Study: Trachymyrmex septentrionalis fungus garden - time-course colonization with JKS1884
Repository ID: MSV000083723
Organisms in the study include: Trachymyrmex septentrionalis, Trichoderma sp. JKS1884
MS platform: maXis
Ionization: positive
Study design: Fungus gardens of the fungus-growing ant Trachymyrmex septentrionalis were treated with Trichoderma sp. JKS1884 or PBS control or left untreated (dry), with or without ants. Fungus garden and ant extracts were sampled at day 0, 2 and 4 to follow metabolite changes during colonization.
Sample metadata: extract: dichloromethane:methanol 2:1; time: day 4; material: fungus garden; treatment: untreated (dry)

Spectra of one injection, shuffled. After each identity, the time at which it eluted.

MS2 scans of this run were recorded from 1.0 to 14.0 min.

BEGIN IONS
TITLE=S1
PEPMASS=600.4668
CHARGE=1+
111.085 7
117.095 5
125.101 6
133.054 6
133.090 100
134.092 11
169.196 10 C12H25+
177.116 23 C11H15NO+•
183.118 6 C14H15+
184.069 6
211.149 5 C16H19+
212.161 6
214.048 6
221.147 7
230.114 6
231.168 8
255.205 7
283.258 8
287.207 5
317.185 6
321.164 6
324.238 5 C15H34NO6+
327.180 5 C17H27O6+
340.324 19
415.257 24 C18H39O10+
430.293 6
452.186 7
460.389 9
467.313 9
483.272 7
483.298 6
486.415 5 C28H56NO5+
491.222 5
END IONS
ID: Ion formula C30H66NO10+; adduct and structure open. Class: Organooxygen compounds. Estimated probability 1.00. Observed at 400 s.

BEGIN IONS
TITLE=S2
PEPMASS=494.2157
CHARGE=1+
107.090 8
109.109 5
116.021 26
119.091 4
120.086 4
121.107 5
129.069 8
130.054 5
131.089 4 C7H15S+
133.106 31 C7H17S+
134.109 4
142.034 4
144.015 23 CH6NO7+
144.107 9
145.068 6
151.113 34 C10H15O+
162.025 100 C8H6N2S+•
163.027 12
169.125 32
170.032 4
179.050 6
199.071 4 C8H11N2O4+
213.123 20 C10H17N2O3+
224.109 4 C15H14NO+
227.110 20
242.120 10
244.137 10 C12H22NO2S+
245.058 4 C12H9N2O4+
245.122 45 C12H21O3S+
246.121 5
262.149 5 C12H24NO3S+
272.126 5 C11H18N3O5+
345.152 8
348.145 11
365.172 8 C18H25N2O6+
419.182 10
END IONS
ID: Likely formula C20H35N3O9S ([M+H]+, ion C20H36N3O9S+). Estimated probability 0.90. Observed at 173 s.
Candidates for C20H35N3O9S [M+H]+, with the chance of each: NC(CCC(=O)NC(CSC(CCCCCCCO)CC(=O)O)C(=O)NCC(=O)O)C(=O)O (in silico), p=18%; none of these, p=82%

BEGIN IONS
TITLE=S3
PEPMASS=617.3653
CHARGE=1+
129.069 6
169.135 5 C9H17N2O+
196.144 24
197.130 53 C10H17N2O2+
211.146 8 C11H19N2O2+
214.156 91 C10H20N3O2+
215.162 16
216.123 8
224.141 16 C11H18N3O2+
225.131 10
242.151 52 C11H20N3O3+
243.156 6
263.140 100 C14H19N2O3+
264.145 10
287.945 6
289.946 12
292.201 8
293.204 5 C20H25N2+
331.956 12
337.219 8
338.208 13
351.964 7
355.231 36
356.236 6
376.219 13 C15H30N5O6+
393.966 10
411.976 8
413.971 13
415.972 10
455.992 10
457.976 6
475.994 20
477.987 37
540.007 75
558.013 31
599.344 5
END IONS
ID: Likely formula C31H48N6O7 ([M+H]+, ion C31H49N6O7+). Class: Polypeptides. Estimated probability 0.95. Observed at 230 s.

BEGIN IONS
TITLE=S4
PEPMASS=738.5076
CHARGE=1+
95.093 3
105.075 2
107.089 5
109.104 3
119.089 4
121.104 13
122.110 2
123.120 6
131.088 5
133.105 3
135.119 6
137.133 2
147.119 5
149.132 2
159.122 2
161.137 6
163.151 2
164.011 3
175.148 6 C13H19+
177.167 2
193.163 3
261.220 6
263.235 15
279.228 2
304.263 6
306.276 6
308.286 3
335.257 7
337.276 7 C21H37O3+
440.252 2
474.377 3
597.486 100
598.489 52 C38H64NO4+
599.497 8
601.536 2
735.499 2
END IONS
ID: Lipid: PE 36:5 (C41H72NO8P, [M+H]+). Observed at 528 s.

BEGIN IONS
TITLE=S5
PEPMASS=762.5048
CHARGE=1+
95.093 3
96.094 6
101.077 2
109.102 5 C8H13+
120.970 27 C2H2O4P+
121.109 2
123.124 3
146.009 2
161.136 3
164.012 100
166.015 3
184.075 31
185.080 4
215.122 2
218.087 2
263.237 8
438.241 2
439.219 12
440.243 3
457.233 4
458.234 3
575.495 4
576.505 4 C36H66NO4+
599.506 28
600.502 10
601.516 5
617.568 3
617.611 3
621.486 68 C39H66NaO4+
622.489 19
623.496 3
639.496 5
719.463 18 C39H69NaO8P+ (loss of C2H5N)
720.467 8
721.482 4
762.516 23 precursor
END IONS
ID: Ion formula C41H74NNaO8P+; adduct and structure open. Class: Glycerophospholipids. Estimated probability 0.95. Observed at 729 s.

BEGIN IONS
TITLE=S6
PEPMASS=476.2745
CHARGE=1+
105.075 4
108.094 4
118.068 4
120.973 12
123.121 4
136.067 5
146.002 6
190.959 7
195.004 30 C3H9NaO6P+
196.008 5
220.089 4
220.131 5
235.099 4
255.129 4
267.223 5
310.948 6
313.277 64 C19H37O3+
314.271 12
315.267 6
331.166 4
335.135 5
337.269 6
353.242 5
353.266 11 C19H38NaO4+
415.219 19
416.219 7
425.225 5
433.233 100 C19H39NaO7P+ (loss of C2H5N)
434.237 21
435.227 6
450.205 4
467.206 5
474.309 4
END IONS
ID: C21H44NO7P, [M+Na]+: LPE 16:0 or an isomer (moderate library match). Observed at 359 s.

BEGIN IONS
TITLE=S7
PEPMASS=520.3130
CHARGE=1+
120.086 9
123.127 5
126.057 9
136.081 8
144.081 4 C10H10N+
144.109 4
157.139 4
173.131 4
177.093 6 C11H13O2+
183.153 30
195.114 24 C10H15N2O2+
198.089 5
200.143 4
204.108 4
207.125 4
211.146 26 C11H19N2O2+
213.126 100 C10H17N2O3+
214.133 13
217.090 5
227.111 4
229.122 4
231.104 4 C14H15O3+
235.103 5
244.091 7
244.135 5 C15H18NO2+
262.130 4
290.189 5
291.151 4
292.171 4
308.206 7
310.178 73 C15H24N3O4+
311.183 10
323.122 5
407.232 18 C20H31N4O5+
408.232 5 C24H30N3O3+
468.128 4
END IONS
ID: Likely formula C26H41N5O6 ([M+H]+, ion C26H42N5O6+). Class: Polypeptides. Estimated probability 0.94. Observed at 163 s.
Candidates for C26H41N5O6 [M+H]+, with the chance of each: CCC(C)C(N)C(=O)N1CCCC1C(=O)N1CCCC1C(=O)N1CCCC1C(=O)N1CCCC1C(=O)O (in silico), p=12%; CC(C)CC(N)C(=O)N1CCCC1C(=O)N1CCCC1C(=O)N1CCCC1C(=O)N1CCCC1C(=O)O (in silico), p=8%; none of these, p=80%

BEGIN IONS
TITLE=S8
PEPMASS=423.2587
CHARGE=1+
98.070 6
99.074 3
116.071 4 C5H10NO2+
117.082 5
121.089 3
124.955 3
126.057 13
131.084 3
132.093 3
142.092 3
159.077 3
167.120 9
173.027 3
183.151 23
195.113 14 C10H15N2O2+
197.068 3
210.108 3
211.148 16 C16H19+
212.079 3
213.123 100 C10H17N2O3+
214.129 12
214.156 3
255.157 3
275.093 3
290.017 3
304.974 3
308.186 6
310.178 31 C15H24N3O4+
331.213 3
334.129 4
335.194 3
356.069 3
359.116 3
366.876 3
374.145 3
423.256 4
END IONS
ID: Likely formula C21H34N4O5 ([M+H]+, ion C21H35N4O5+). Class: Polypeptides. Estimated probability 0.96. Observed at 130 s.
Candidates for C21H34N4O5 [M+H]+, with the chance of each: CC(C)CC(N)C(=O)N1CCCC1C(=O)N1CCCC1C(=O)N1CCCC1C(=O)O (in silico), p=10%; CCC(C)C(N)C(=O)N1CCCC1C(=O)N1CCCC1C(=O)N1CCCC1C(=O)O (in silico), p=9%; none of these, p=81%
